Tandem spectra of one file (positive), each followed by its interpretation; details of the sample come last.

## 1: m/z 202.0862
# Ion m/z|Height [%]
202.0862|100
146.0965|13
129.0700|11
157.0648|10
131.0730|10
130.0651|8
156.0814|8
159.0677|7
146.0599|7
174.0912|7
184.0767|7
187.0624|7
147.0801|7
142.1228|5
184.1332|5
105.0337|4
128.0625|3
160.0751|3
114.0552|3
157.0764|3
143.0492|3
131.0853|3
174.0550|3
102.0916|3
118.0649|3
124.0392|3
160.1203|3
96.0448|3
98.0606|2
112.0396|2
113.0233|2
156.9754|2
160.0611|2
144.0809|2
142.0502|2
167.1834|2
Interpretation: Level 4: C12H12NO2+. RT 0.8 min.
Assigned peaks: 96.0448: C5H6NO+; 98.0606: C5H8NO+; 105.0337: C7H5O+ (C5H7NO lost); 112.0396: C5H6NO2+ (C7H6 lost); 114.0552: C5H8NO2+ (C7H4 lost); 118.0649: C8H8N+ (C4H4O2 lost); 124.0392: C6H6NO2+ (C6H6 lost); 128.0625: C10H8+•; 129.0700: C10H9+ (C2H3NO2 lost); 130.0651: C9H8N+ (C3H4O2 lost); 131.0730: C9H9N+•; 131.0853: C10H11+ (C2HNO2 lost); 143.0492: C10H7O+ (C2H5NO lost); 144.0809: C10H10N+ (C2H2O2 lost); 146.0599: C9H8NO+ (C3H4O lost); 146.0965: C10H12N+ (C2O2 lost); 147.0801: C10H11O+ (C2HNO lost); 156.0814: C11H10N+ (CH2O2 lost); 157.0648: C11H9O+ (CH3NO lost); 159.0677: C10H9NO+•; 160.0751: C10H10NO+ (C2H2O lost); 174.0550: C10H8NO2+ (C2H4 lost); 174.0912: C11H12NO+ (CO lost); 184.0767: C12H10NO+ (H2O lost); 187.0624: C11H9NO2+•; 202.0862: C12H12NO2+ (precursor)

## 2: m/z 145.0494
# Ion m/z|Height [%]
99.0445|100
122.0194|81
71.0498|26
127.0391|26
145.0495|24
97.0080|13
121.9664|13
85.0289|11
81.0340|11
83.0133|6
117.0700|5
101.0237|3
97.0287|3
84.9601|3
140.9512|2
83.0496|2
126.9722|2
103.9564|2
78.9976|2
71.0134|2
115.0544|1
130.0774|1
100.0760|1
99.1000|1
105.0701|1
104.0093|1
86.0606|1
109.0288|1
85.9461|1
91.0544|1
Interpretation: Ion formula C6H9O4+; adduct and structure open. RT 0.6 min.
Assigned peaks: 71.0498: C4H7O+ (C2H2O3 lost); 81.0340: C5H5O+ (CH2O2 + H2O lost); 83.0133: C4H3O2+ (C2H6O2 lost); 85.0289: C4H5O2+ (C2H4O2 lost); 99.0445: C5H7O2+ (CH2O2 lost); 127.0391: C6H7O3+ (H2O lost); 145.0495: C6H9O4+ (precursor)

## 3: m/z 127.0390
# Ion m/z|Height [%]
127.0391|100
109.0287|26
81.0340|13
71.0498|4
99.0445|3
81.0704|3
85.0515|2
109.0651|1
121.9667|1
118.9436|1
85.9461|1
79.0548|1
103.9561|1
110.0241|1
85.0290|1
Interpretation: Ion formula C6H7O3+; adduct and structure open. RT 0.6 min.
Assigned peaks: 71.0498: C4H7O+ (C2O2 lost); 81.0340: C5H5O+ (CH2O2 lost); 99.0445: C5H7O2+ (CO lost); 109.0287: C6H5O2+ (H2O lost); 127.0391: C6H7O3+ (precursor)

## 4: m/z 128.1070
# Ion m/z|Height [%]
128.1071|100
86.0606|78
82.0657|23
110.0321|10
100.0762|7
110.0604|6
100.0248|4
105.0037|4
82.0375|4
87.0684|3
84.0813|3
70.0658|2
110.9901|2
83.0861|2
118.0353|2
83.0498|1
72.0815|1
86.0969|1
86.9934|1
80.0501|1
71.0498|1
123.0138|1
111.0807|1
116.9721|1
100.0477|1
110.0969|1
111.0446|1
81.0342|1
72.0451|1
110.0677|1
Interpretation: Ion formula C7H14NO+; adduct and structure open. RT 0.7 min.
Assigned peaks: 82.0657: C5H8N+ (C2H6O lost); 86.0606: C4H8NO+ (C3H6 lost); 100.0762: C5H10NO+ (C2H4 lost); 128.1071: C7H14NO+ (precursor)

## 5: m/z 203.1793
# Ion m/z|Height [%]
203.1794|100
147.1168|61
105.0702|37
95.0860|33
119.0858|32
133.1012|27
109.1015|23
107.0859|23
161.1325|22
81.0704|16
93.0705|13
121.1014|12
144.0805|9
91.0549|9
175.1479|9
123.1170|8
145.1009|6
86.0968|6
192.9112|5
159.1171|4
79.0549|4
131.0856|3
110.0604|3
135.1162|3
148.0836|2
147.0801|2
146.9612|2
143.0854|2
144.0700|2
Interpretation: Ion formula C15H23+; adduct and structure open. RT 0.7 min.
Assigned peaks: 79.0549: C6H7+; 81.0704: C6H9+; 91.0549: C7H7+; 93.0705: C7H9+; 95.0860: C7H11+; 105.0702: C8H9+ (C7H14 lost); 107.0859: C8H11+ (C7H12 lost); 109.1015: C8H13+ (C7H10 lost); 119.0858: C9H11+ (C6H12 lost); 121.1014: C9H13+ (C6H10 lost); 123.1170: C9H15+ (C6H8 lost); 131.0856: C10H11+ (C5H12 lost); 133.1012: C10H13+ (C5H10 lost); 135.1162: C10H15+ (C5H8 lost); 145.1009: C11H13+ (C4H10 lost); 147.1168: C11H15+ (C4H8 lost); 159.1171: C12H15+ (C3H8 lost); 161.1325: C12H17+ (C3H6 lost); 175.1479: C13H19+ (C2H4 lost); 203.1794: C15H23+ (precursor)

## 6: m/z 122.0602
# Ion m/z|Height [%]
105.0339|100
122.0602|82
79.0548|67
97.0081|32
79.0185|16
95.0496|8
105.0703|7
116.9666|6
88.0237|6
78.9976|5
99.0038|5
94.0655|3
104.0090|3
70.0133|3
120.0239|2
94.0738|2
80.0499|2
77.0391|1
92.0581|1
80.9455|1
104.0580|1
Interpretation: Ion formula C7H8NO+; adduct and structure open. Likely class: Benzene and substituted derivatives. RT 0.8 min.
Assigned peaks: 79.0185: C5H3O+ (C2H5N lost); 79.0548: C6H7+ (HNCO lost); 95.0496: C6H7O+ (HCN lost); 105.0339: C7H5O+ (NH3 lost); 122.0602: C7H8NO+ (precursor)

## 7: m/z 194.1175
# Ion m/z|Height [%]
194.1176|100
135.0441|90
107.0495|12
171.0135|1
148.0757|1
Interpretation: Ion formula C11H16NO2+; adduct and structure open. RT 0.7 min.
Assigned peaks: 107.0495: C7H7O+ (C4H9NO lost); 135.0441: C8H7O2+ (C3H9N lost); 194.1176: C11H16NO2+ (precursor)

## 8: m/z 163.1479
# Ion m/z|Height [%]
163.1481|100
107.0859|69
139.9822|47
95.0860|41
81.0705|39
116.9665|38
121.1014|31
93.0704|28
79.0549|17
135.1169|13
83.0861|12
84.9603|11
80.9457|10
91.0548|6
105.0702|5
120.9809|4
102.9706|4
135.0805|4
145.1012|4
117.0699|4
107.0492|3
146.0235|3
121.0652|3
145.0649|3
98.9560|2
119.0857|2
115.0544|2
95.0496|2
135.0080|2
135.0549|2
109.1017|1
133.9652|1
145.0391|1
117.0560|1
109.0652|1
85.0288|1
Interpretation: Ion formula C12H19+; adduct and structure open. RT 0.7 min.
Assigned peaks: 79.0549: C6H7+ (C6H12 lost); 81.0705: C6H9+ (C6H10 lost); 83.0861: C6H11+ (C6H8 lost); 91.0548: C7H7+ (C5H12 lost); 93.0704: C7H9+ (C5H10 lost); 95.0860: C7H11+ (C5H8 lost); 105.0702: C8H9+ (C4H10 lost); 107.0859: C8H11+ (C4H8 lost); 121.1014: C9H13+ (C3H6 lost); 135.1169: C10H15+ (C2H4 lost); 163.1481: C12H19+ (precursor)

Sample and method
MS platform: Q Exactive
Run type: medium control
Medium: modified maltose-yeast extract-malt extract agar
Title: Metabolomics of plant pathogen Streptomyces sp. 11-1-2
Keywords: Streptomyces, Phytotoxin, Plant pathogen, metabolomics
